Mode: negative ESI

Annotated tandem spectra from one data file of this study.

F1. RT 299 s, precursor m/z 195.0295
59.0140 8 C2H3O2-
75.0087 9 C2H3O3-
93.0347 36 C6H5O-
107.0499 9 C7H7O- (loss of C2O4)
116.9283 14
116.9809 8
121.0295 32 C7H5O2- (loss of C2H2O3)
124.0160 14 C6H4O3-•
130.9392 8
137.0241 27 C7H5O3- (loss of C2H2O2)
150.0320 10
151.0393 40 C8H7O3- (loss of CO2)
152.0114 22 C7H4O4-•
165.0190 94 C8H5O4- (loss of CH2O)
166.9794 8
176.8947 91
177.9026 20
180.0061 100
180.0426 84
Assignment: The ion is C9H7O5-. Confidence 0.98.
Chance of each structure for C9H8O5 [M-H]-: Hanabiratakelide A, COc1cc2c(c(O)c1O)COC2=O, p=0.13; Hanabiratakelide B, COc1c(O)cc2c(c1O)C(=O)OC2, p=0.07; other, p=0.80

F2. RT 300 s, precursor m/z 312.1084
59.0138 17 C2H3O2-
71.0137 36 C3H3O2-
73.0291 13 C3H5O2-
83.0138 6 C4H3O2-
85.0298 17 C4H5O2-
87.0090 3
89.0243 3
93.0347 3
95.0136 4
99.0085 4
99.9255 4
101.0241 20 C4H5O3-
107.0505 6 C7H7O-
108.0216 7
109.0295 6 C6H5O2-
113.0242 14 C5H5O3-
116.9278 4
121.0301 3
123.0450 33 C7H7O2-
149.0241 8 C8H5O3-
150.0323 56 C8H6O3-•
150.0556 94 C8H8NO2-
151.0399 100 C8H7O3-
161.0447 15 C6H9O5-
218.7989 3
218.8193 6
298.0472 5
312.1100 5 C14H18NO7- precursor
Assignment: Ion C14H18NO7-, likely [M-H]- of C14H19NO7; structure open. Confidence 0.98.

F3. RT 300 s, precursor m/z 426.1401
71.0136 2
72.0454 16 C3H6NO-
82.0297 66 C4H4NO-
98.0246 19 C4H4NO2-
100.0402 37 C4H6NO2-
101.0239 1
119.0499 37 C8H7O-
192.1025 11 C11H14NO2-
216.2669 4
218.0824 7 C12H12NO3-
220.0975 56 C12H14NO3-
264.0877 8 C13H14NO5-
426.1402 100 C19H24NO10- precursor
Assignment: Level 4: C19H25NO10 | [M-H]-.

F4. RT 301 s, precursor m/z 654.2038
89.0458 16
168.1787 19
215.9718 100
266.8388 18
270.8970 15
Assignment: No confident match or formula.

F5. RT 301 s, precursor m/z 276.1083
59.0136 27 C2H3O2-
63.0073 11
71.0138 34 C3H3O2-
71.0502 82 C4H7O-
86.0248 36 C3H4NO2-
99.0450 20 C5H7O2-
104.0351 84 C3H6NO3-
146.0452 63 C5H8NO4-
146.0819 22 C6H12NO3-
161.0454 18 C6H9O5-
216.0878 86 C9H14NO5- (loss of C2H4O2)
234.0985 100 C9H16NO6- (loss of C2H2O)
276.1089 37 C11H18NO7- precursor
Assignment: The ion is C11H18NO7-. Class: Carboxylic acids and derivatives. Confidence 1.00.

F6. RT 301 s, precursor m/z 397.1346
59.0139 27 C2H3O2-
64.8911 3
67.0572 4
71.0136 11 C3H3O2-
73.0291 5 C3H5O2-
85.0291 5 C4H5O2-
89.0243 5 C3H5O3-
101.0240 9 C4H5O3-
108.0216 30 C6H4O2-•
113.0241 3
115.9208 5
116.9282 4
123.0448 13 C7H7O2-
152.0116 34 C7H4O4-•
161.0448 7 C6H9O5-
167.0348 100 C8H7O4-
190.8831 3
265.1304 5
291.1093 7
329.0860 8
Assignment: The ion is C15H25O12-. Another ion of the same compound would help confirm this. Confidence 0.96.

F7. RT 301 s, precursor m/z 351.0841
59.0137 56 C2H3O2-
71.0136 25 C3H3O2-
83.0136 3
85.0294 8 C4H5O2-
87.0081 3
89.0244 27 C3H5O3-
95.0133 3
97.8933 4
101.0245 19 C4H5O3-
113.0239 10 C5H5O3-
119.0347 12 C4H7O4-
121.0138 3
135.0449 29 C8H7O2-
157.9220 3
164.9741 3
171.0649 5
179.0555 4
315.1084 100 C14H19O8- (loss of HCl)
316.1107 9
Assignment: [M+Cl]-, C14H20O8, OCC1OC(OCCc2ccc(O)c(O)c2)C(O)C(O)C1O, Hydroxytyrosol 1-O-glucoside [level 2] A positional isomer or stereoisomer could give the same spectrum. (Organooxygen compounds)

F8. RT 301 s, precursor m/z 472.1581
67.0302 7 C3H3N2-
92.0504 19 C6H6N-
102.0558 5 C4H8NO2-
106.0407 4 C5H4N3-
109.0404 3 C5H5N2O-
126.0669 7 C5H8N3O-
128.0350 49 C5H6NO3-
135.0561 9 C7H7N2O-
136.0399 9 C7H6NO2-
146.0457 7 C5H8NO4-
147.0560 8 C8H7N2O-
148.0403 19 C8H6NO2-
151.0619 4
163.0620 11 C7H7N4O-
177.1033 9 C10H13N2O-
189.1029 6 C11H13N2O-
221.0930 10 C11H13N2O3-
233.0930 28 C12H13N2O3-
275.1147 10 C13H15N4O3-
300.1099 56 C14H14N5O3-
343.1110 12
360.1670 4 C17H22N5O4-
385.1625 20 C18H21N6O4- (loss of C2HNO3)
404.1573 57 C18H22N5O6- (loss of C2N2O)
411.1410 7 C19H19N6O5- (loss of CH3NO2)
429.1519 19 C19H21N6O6- (loss of HNCO)
454.1467 7 C20H20N7O6- (loss of H2O)
472.1580 100 C20H22N7O7- precursor
Assignment: Ion C20H22N7O7-, likely [M-H]- of C20H23N7O7; structure open. Class: Carboxylic acids and derivatives. Confidence 0.98.
Chance of each structure for C20H23N7O7 [M-H]-: N=c1nc(O)c2c([nH]1)N=CC(CNc1ccc(C(=O)NC(CCC(=O)O)C(=O)O)cc1)N2CO, p=0.14; CN1C(=O)c2nc(N)nc(=O)n2CC1CNc1ccc(C(=O)NC(CCC(=O)O)C(=O)O)cc1, p=0.07; Nc1nc(O)c2c(n1)NC(CNc1ccc(C(=O)NC(CCC(=O)O)C(=O)O)cc1)CN2C=O, p=0.04; other, p=0.75

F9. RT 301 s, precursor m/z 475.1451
59.0138 18 C2H3O2-
71.0137 24 C3H3O2-
73.0293 4 C3H5O2-
85.0294 11 C4H5O2-
87.0086 3 C3H3O3-
89.0242 12 C3H5O3-
93.0346 3 C6H5O-
101.0242 11 C4H5O3-
107.0500 6 C7H7O-
109.0292 31 C6H5O2-
113.0240 13 C5H5O3-
119.0345 6 C4H7O4-
121.0288 6 C7H5O2-
123.0451 11 C7H7O2-
125.0241 3 C6H5O3-
139.0395 3 C7H7O3-
149.0244 10 C8H5O3-
151.0395 11 C8H7O3-
161.0452 5 C6H9O5-
163.0396 3 C9H7O3-
165.0187 4 C8H5O4-
167.0347 19 C8H7O4-
191.0559 4 C7H11O6-
217.2495 4
217.2719 4
329.0878 11 C14H17O9-
431.1578 4
475.1453 100 C20H27O13- precursor
Assignment: The ion is C20H27O13-. Confidence 0.99.

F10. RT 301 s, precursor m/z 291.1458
135.0451 100 C8H7O2-
136.0486 3
249.1241 20 C13H17N2O3- (loss of CH2N2)
274.1200 2
291.1459 28 C14H19N4O3- precursor
Assignment: The ion is C14H19N4O3-. Confidence 0.98.

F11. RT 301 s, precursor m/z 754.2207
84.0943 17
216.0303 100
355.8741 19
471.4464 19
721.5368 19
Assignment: No confident match or formula.

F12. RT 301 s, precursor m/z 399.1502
55.0188 4
59.0138 22 C2H3O2-
71.0138 28 C3H3O2-
73.0295 13 C3H5O2-
83.0137 5 C4H3O2-
85.0293 12 C4H5O2-
89.0242 10 C3H5O3-
95.0134 2
99.0083 5 C4H3O3-
101.0244 23 C4H5O3-
108.0217 3
113.0244 8 C5H5O3-
115.9202 3
116.9280 3
123.0445 3
131.0342 3
137.0237 4
143.0341 2
161.0452 9 C6H9O5-
218.9405 3
221.1028 43 C9H17O6-
353.1447 100 C14H25O10- (loss of CH2O2)
354.1491 2
Assignment: The ion is C15H27O12-. Class: Organooxygen compounds. Confidence 0.99.

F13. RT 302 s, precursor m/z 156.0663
96.9599 5
114.0560 100 C5H8NO2- (loss of C2H2O)
115.0597 3
156.0667 6 C7H10NO3- precursor
Assignment: The ion is C7H10NO3-. Class: Carboxylic acids and derivatives. May be an in-source fragment. Confidence 1.00.

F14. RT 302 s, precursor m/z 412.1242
96.9692 3
100.0038 10 C3H2NO3-
114.0194 10 C4H4NO3-
134.0371 5
135.0448 100 C8H7O2-
145.1329 3
149.0600 6 C9H9O2-
250.0717 59 C12H12NO5-
287.2569 3
358.1985 3
407.1921 3
412.1260 8 C18H22NO10- precursor
Assignment: Tentative composition C18H22NO10-. Confidence 0.51.

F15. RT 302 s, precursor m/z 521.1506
59.0137 23 C2H3O2-
59.0350 5
71.0139 27 C3H3O2-
85.0295 6 C4H5O2-
89.0243 26 C3H5O3-
96.9599 5
99.0088 6 C4H3O3-
101.0243 19 C4H5O3-
109.0289 7 C6H5O2-
113.0238 6 C5H5O3-
115.9204 7
116.9286 11
119.0350 8 C4H7O4-
121.0292 26 C7H5O2-
125.0240 5 C6H5O3-
137.0242 7 C7H5O3-
153.0555 19 C8H9O3-
166.9985 5
179.0555 9 C6H11O6-
181.0142 9 C8H5O5-
182.0207 9
197.0453 100 C9H9O5-
224.0331 6
239.0566 26 C11H11O6-
335.3332 5
Assignment: Ion C21H29O15-, likely [M-H]- of C21H30O15; structure open. Class: Tannins. Confidence 0.95.
Chance of each structure for C21H30O15 [M-H]-: COc1cc(C(=O)OCC2OC(OC3(CO)OC(CO)C(O)C3O)C(O)C(O)C2O)cc(OC)c1O, p=0.19; other, p=0.81

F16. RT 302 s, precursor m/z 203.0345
57.0347 4
60.9933 3
69.0346 47
71.0138 35 C3H3O2-
72.9932 6 C2HO3-
75.0087 3
79.0189 13 C5H3O-
85.0297 7
87.0089 11 C3H3O3-
95.0137 5 C5H3O2-
97.0294 57
99.0089 3
99.9261 3
115.0037 6 C4H3O4- (loss of C7H4)
119.0503 18 C8H7O- (loss of C3O3)
123.0089 3
129.0193 3
129.0345 10 C9H5O- (loss of C2H2O3)
130.0417 3
131.0510 3
141.0197 14
146.0368 7
147.0451 35 C9H7O2- (loss of C2O2)
158.0375 4
174.0320 16 C10H6O3-•
175.0398 100 C10H7O3- (loss of CO)
176.0425 3
203.0352 58 C11H7O4- precursor
Assignment: Ion C11H7O4-, likely [M-H]- of C11H8O4; structure open. Confidence 0.99.
Chance of each structure for C11H8O4 [M-H]-: Pyrogallin, O=c1c(O)cccc2ccc(O)c(O)c12, p=0.16; O=Cc1ccc2ccc(O)c(O)c2c1O, p=0.04; Droserone, CC1=C(O)c2cccc(O)c2C(=O)C1=O, p=0.03; Cc1cc(O)c2c(c1)C(=O)C1OC1C2=O, p=0.03; other, p=0.74

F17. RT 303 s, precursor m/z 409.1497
59.0138 2
96.9600 5
116.9282 8
121.0291 5 C7H5O2-
122.0371 7
149.0241 38 C8H5O3-
150.0319 62 C8H6O3-•
151.0397 4
164.0476 10
165.0554 100 C9H9O3-
180.0424 3
195.0660 24 C10H11O4-
213.0767 4
241.0032 3
285.0759 4
286.0842 6
301.1078 14 C17H17O5-
361.1293 38 C19H21O7- (loss of CH4O2)
409.1502 2 C20H25O9- precursor
Assignment: Ion C20H25O9-, likely [M-H]- of C20H26O9; structure open. Confidence 0.99.
Chance of each structure for C20H26O9 [M-H]-: COc1cc(C(O)C(CO)Oc2ccc(C(O)C(O)CO)cc2OC)ccc1O, p=0.49; other, p=0.51

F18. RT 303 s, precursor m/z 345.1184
59.0138 84 C2H3O2-
65.0396 10 C5H5-
71.0136 49 C3H3O2-
72.9929 6 C2HO3-
80.0263 12 C5H4O-•
83.0135 9 C4H3O2-
85.0292 11 C4H5O2-
89.0243 45 C3H5O3-
99.0085 7 C4H3O3-
101.0243 24 C4H5O3-
103.0550 74 C8H7-
106.0421 31 C7H6O-•
109.0657 5 C7H9O-
113.0238 17 C5H5O3-
119.0345 18 C4H7O4-
119.0500 12 C8H7O-
121.0656 100 C8H9O-
123.0086 5
123.0448 5 C7H7O2-
124.0157 23 C6H4O3-•
139.0397 23 C7H7O3-
139.0764 9 C8H11O2-
140.0223 14
150.0315 5
165.0553 78 C9H9O3-
168.0063 22 C7H4O5-•
183.0294 62 C8H7O5-
345.1191 14 C15H21O9- precursor
Assignment: The ion is C15H21O9-. Confidence 1.00.

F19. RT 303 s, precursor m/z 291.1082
59.0138 25 C2H3O2-
71.0138 14 C3H3O2-
73.0294 3
85.0293 5 C4H5O2-
89.0243 11 C3H5O3-
101.0241 11 C4H5O3-
111.0450 3
113.0240 5 C5H5O3-
119.0347 4 C4H7O4-
135.0449 100 C8H7O2-
161.0451 3
216.0469 3
249.1237 19
274.1195 2
291.1086 8 C12H19O8- precursor
Assignment: Tentative composition C12H19O8-. Confidence 0.79.

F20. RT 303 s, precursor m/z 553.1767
59.0138 99 C2H3O2-
71.0138 73 C3H3O2-
83.0502 4
85.0295 53 C4H5O2-
87.0086 6 C3H3O3-
89.0244 100 C3H5O3-
93.0345 6 C6H5O-
95.0138 5 C5H3O2-
101.0241 33 C4H5O3-
109.0292 6 C6H5O2-
111.0448 13
113.0245 36 C5H5O3-
119.0349 36 C4H7O4-
135.0449 15 C8H7O2-
137.0243 14 C7H5O3-
143.0348 10 C6H7O4-
155.0354 4
161.0450 11 C6H9O5-
162.0316 4
163.0397 38 C9H7O3-
179.0561 32 C6H11O6-
181.0508 29 C9H9O4-
191.0562 9
301.0935 5
327.1089 31 C15H19O8-
345.1178 16 C15H21O9-
475.4609 4
507.1713 9 C21H31O14- (loss of CH2O2)
Assignment: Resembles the [M+HCOO]- spectrum of Rehmannioside A (OCC1OC(OCC2OC(OC3OC=CC4C(O)C5OC5(CO)C34)C(O)C(O)C2O)C(O)C(O)C1O, m/z 569.1723); the precursor differs by -O. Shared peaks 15, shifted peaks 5. Likely C21H32O14, observed as [M+HCOO]-. Probably one oxygen fewer (a deoxy form); the site is not known. The formula is firmer than the structure.

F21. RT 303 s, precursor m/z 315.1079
58.0060 3
59.0138 92 C2H3O2-
71.0138 45 C3H3O2-
72.9930 3
83.0139 2
85.0294 11 C4H5O2-
89.0243 44 C3H5O3-
95.0137 5 C5H3O2-
101.0242 29 C4H5O3-
108.0215 100 C6H4O2-•
109.0295 34 C6H5O2-
113.0242 16 C5H5O3-
119.0347 20 C4H7O4-
123.0448 4 C7H7O2-
135.0449 79 C8H7O2-
136.0481 3
151.0401 2
152.0112 75 C7H4O4-•
153.0190 36 C7H5O4-
165.0192 2
179.0565 3
315.1095 71 C14H19O8- precursor
Assignment: The ion is C14H19O8-. Class: Organooxygen compounds. Confidence 1.00.

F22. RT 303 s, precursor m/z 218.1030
59.0138 2 C2H3O2- acetate or sugar cross-ring ion
71.0138 13 C3H3O2-
71.0502 20 C4H7O- (*C(C)(C)CO)
88.0404 100 C3H6NO2-
99.0451 6 C5H7O2-
116.0717 3 C5H10NO2-
146.0822 48 C6H12NO3- (*NC(=O)C(O)C(C)(C)CO)
218.1031 23 C9H16NO5- precursor
Assignment: [M-H]-, C9H17NO5, CC(C)(CO)C(O)C(=O)NCCC(=O)O, pantothenic acid [level 2]
